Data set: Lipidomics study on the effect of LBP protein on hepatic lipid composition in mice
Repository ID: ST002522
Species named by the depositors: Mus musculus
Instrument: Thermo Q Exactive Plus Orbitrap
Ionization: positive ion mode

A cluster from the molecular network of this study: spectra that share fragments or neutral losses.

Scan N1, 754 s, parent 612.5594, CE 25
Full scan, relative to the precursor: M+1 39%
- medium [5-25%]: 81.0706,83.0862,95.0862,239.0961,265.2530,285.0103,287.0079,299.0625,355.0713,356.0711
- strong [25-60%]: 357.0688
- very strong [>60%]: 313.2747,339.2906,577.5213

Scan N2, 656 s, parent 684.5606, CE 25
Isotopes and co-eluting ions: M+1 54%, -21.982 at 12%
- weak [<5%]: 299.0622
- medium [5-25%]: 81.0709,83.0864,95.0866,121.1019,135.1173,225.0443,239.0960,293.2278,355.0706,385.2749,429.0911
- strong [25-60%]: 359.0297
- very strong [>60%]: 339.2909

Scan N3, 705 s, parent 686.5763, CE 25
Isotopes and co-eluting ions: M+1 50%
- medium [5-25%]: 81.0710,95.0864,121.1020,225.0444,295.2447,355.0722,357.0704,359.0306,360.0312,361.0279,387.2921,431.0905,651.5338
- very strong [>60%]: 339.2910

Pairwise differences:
N3 - N1: 74.0169 (+C6H2)
N3 - N2: 2.0157 (+H2)

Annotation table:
N1: Level 3: DG 16:0_18:1 | C37H70O5 | [M+NH4]+. Chain lengths come from the fragments; sn-positions and double-bond positions are open.
N3: Likely formula C43H72O5 ([M+NH4]+, ion C43H76NO5+). Class: Glycerolipids.
N2: Assigned ions: 339.2909 C21H39O3+, 121.1019 C9H13+, 95.0866 C7H11+, 81.0709 C6H9+. Likely formula C43H70O5 ([M+NH4]+, ion C43H74NO5+). Class: Glycerolipids. Confidence 0.92.
